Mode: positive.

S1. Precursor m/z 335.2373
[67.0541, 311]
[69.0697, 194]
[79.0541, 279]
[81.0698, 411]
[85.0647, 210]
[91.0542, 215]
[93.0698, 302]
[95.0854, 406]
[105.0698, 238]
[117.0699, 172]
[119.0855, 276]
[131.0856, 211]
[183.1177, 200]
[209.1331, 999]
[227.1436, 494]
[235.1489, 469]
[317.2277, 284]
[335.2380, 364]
Tentative composition C24H31O+. Possibly formed in the source. Estimated probability 0.61. RT 7.3 min.
Fragment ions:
  67.0541 = C5H7+
  69.0697 = C5H9+
  79.0541 = C6H7+
  81.0698 = C6H9+
  85.0647 = C5H9O+
  91.0542 = C7H7+
  93.0698 = C7H9+
  95.0854 = C7H11+
  105.0698 = C8H9+
  117.0699 = C9H9+
  119.0855 = C9H11+
  131.0856 = C10H11+
  183.1177 = C14H15+
  209.1331 = C16H17+
  227.1436 = C16H19O+
  235.1489 = C18H19+
  317.2277 = C24H29+ (H2O lost)
  335.2380 = C24H31O+ precursor

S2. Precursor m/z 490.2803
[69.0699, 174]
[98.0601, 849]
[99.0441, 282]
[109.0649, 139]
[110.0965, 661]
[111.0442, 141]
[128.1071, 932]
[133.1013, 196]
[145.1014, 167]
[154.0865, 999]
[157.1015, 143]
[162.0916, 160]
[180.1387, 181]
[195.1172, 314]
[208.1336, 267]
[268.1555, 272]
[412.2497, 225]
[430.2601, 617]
Composition C27H40NO7+; not identified further. Estimated probability 1.00. RT 7.3 min.
Fragment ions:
  69.0699 = C5H9+
  98.0601 = C5H8NO+
  99.0441 = C5H7O2+
  109.0649 = C7H9O+
  110.0965 = C7H12N+
  111.0442 = C6H7O2+
  128.1071 = C7H14NO+
  133.1013 = C10H13+
  145.1014 = C11H13+
  154.0865 = C8H12NO2+
  157.1015 = C12H13+
  162.0916 = C10H12NO+
  180.1387 = C11H18NO+
  195.1172 = C15H15+
  208.1336 = C12H18NO2+
  268.1555 = C14H22NO4+
  412.2497 = C25H34NO4+ (C2H6O3 lost)
  430.2601 = C25H36NO5+ (C2H4O2 lost)

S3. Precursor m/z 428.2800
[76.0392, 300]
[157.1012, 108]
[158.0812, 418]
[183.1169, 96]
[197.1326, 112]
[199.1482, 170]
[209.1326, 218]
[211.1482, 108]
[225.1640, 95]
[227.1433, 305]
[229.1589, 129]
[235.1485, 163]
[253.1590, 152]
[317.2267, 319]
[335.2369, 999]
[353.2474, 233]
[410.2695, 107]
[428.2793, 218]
Composition C26H38NO4+; not identified further. Likely class: Steroids and steroid derivatives. Possibly formed in the source. Estimated probability 1.00. RT 7.3 min.
Fragment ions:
  76.0392 = C2H6NO2+
  157.1012 = C12H13+
  158.0812 = C7H12NO3+
  183.1169 = C14H15+
  197.1326 = C15H17+
  199.1482 = C15H19+
  209.1326 = C16H17+
  211.1482 = C16H19+
  225.1640 = C17H21+
  227.1433 = C16H19O+
  229.1589 = C16H21O+
  235.1485 = C18H19+
  253.1590 = C18H21O+
  317.2267 = C24H29+
  335.2369 = C24H31O+ (C2H7NO3 lost)
  353.2474 = C24H33O2+ (C2H5NO2 lost)
  410.2695 = C26H36NO3+ (H2O lost)
  428.2793 = C26H38NO4+ precursor

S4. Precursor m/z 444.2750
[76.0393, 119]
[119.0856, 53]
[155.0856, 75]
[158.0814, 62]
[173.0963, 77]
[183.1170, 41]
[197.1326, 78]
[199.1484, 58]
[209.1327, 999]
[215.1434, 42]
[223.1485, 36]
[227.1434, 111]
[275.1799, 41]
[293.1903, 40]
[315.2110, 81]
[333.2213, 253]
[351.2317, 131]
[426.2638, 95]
Composition C26H38NO5+; not identified further. Likely class: Steroids and steroid derivatives. Estimated probability 1.00. RT 7.4 min.
Fragment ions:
  76.0393 = C2H6NO2+
  119.0856 = C9H11+
  155.0856 = C12H11+
  158.0814 = C7H12NO3+
  173.0963 = C12H13O+
  183.1170 = C14H15+
  197.1326 = C15H17+
  199.1484 = C15H19+
  209.1327 = C16H17+
  215.1434 = C15H19O+
  227.1434 = C16H19O+
  315.2110 = C24H27+
  333.2213 = C24H29O+
  351.2317 = C24H31O2+ (C2H7NO3 lost)
  426.2638 = C26H36NO4+ (H2O lost)

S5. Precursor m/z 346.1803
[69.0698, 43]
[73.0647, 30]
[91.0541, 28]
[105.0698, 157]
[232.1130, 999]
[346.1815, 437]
Composition C23H24NO2+; not identified further. Likely class: Pyridines and derivatives. Estimated probability 0.91. RT 7.3 min.
Fragment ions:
  69.0698 = C5H9+
  105.0698 = C8H9+
  232.1130 = C17H14N+
  346.1815 = C23H24NO2+ precursor

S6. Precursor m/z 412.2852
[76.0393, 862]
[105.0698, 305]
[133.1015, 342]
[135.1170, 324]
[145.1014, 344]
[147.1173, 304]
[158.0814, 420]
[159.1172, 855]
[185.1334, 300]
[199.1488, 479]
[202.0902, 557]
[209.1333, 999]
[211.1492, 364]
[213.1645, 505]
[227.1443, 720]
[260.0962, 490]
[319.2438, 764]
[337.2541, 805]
Composition C26H38NO3+; not identified further. Possibly formed in the source. Estimated probability 0.99. RT 7.4 min.
Fragment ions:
  76.0393 = C2H6NO2+
  105.0698 = C8H9+
  133.1015 = C10H13+
  135.1170 = C10H15+
  145.1014 = C11H13+
  147.1173 = C11H15+
  158.0814 = C7H12NO3+
  159.1172 = C12H15+
  185.1334 = C14H17+
  199.1488 = C15H19+
  209.1333 = C16H17+
  211.1492 = C16H19+
  213.1645 = C16H21+
  337.2541 = C24H33O+ (C2H5NO2 lost)

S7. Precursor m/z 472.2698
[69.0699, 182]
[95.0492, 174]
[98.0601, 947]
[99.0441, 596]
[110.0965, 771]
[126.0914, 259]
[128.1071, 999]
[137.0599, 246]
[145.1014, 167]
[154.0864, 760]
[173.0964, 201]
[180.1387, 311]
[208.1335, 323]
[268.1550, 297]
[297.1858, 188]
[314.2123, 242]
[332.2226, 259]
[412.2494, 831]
Composition C27H38NO6+; not identified further. Estimated probability 1.00. RT 7.3 min.
Fragment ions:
  69.0699 = C5H9+
  95.0492 = C6H7O+
  98.0601 = C5H8NO+
  99.0441 = C5H7O2+
  110.0965 = C7H12N+
  126.0914 = C7H12NO+
  128.1071 = C7H14NO+
  137.0599 = C8H9O2+
  145.1014 = C11H13+
  154.0864 = C8H12NO2+
  173.0964 = C12H13O+
  180.1387 = C11H18NO+
  208.1335 = C12H18NO2+
  268.1550 = C14H22NO4+
  297.1858 = C20H25O2+
  314.2123 = C20H28NO2+
  332.2226 = C20H30NO3+
  412.2494 = C25H34NO4+ (C2H4O2 lost)

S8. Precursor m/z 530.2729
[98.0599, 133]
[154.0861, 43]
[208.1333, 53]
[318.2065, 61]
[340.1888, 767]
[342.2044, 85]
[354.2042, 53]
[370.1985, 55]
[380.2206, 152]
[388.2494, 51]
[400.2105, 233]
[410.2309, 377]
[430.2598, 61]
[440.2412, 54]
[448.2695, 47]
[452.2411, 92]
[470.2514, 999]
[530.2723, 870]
C27H41NO8, [M+Na]+, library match (level 2). SMILES CC(=O)OC(C)C=CC(=O)NC1CC(C)C(CC=C(C)C=CC2OC(C)(O)CC3(CO3)C2O)OC1C. RT 7.3 min.
Fragment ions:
  98.0599 = C5H8NO+
  154.0861 = C8H12NO2+
  208.1333 = C12H18NO2+
  318.2065 = C19H28NO3+
  340.1888 = C19H27NNaO3+
  342.2044 = C19H29NNaO3+
  354.2042 = C20H29NNaO3+
  370.1985 = C20H29NNaO4+
  380.2206 = C22H31NNaO3+
  400.2105 = C21H31NNaO5+
  410.2309 = C23H33NNaO4+
  430.2598 = C25H36NO5+
  452.2411 = C25H35NNaO5+ (C2H6O3 lost)
  470.2514 = C25H37NNaO6+ (C2H4O2 lost)
  530.2723 = C27H41NNaO8+ precursor

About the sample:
Organism: Burkholderia
Instrument: Orbitrap ID-X
Preparation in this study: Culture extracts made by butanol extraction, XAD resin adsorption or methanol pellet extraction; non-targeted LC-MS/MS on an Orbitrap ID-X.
Medium: 2S4G
Extract: butanol
Method: Orbitrap ID-X LC-MS/MS
Dataset: Non-targeted LC-MS/MS of culture extract of heterologous lasso peptide production strains
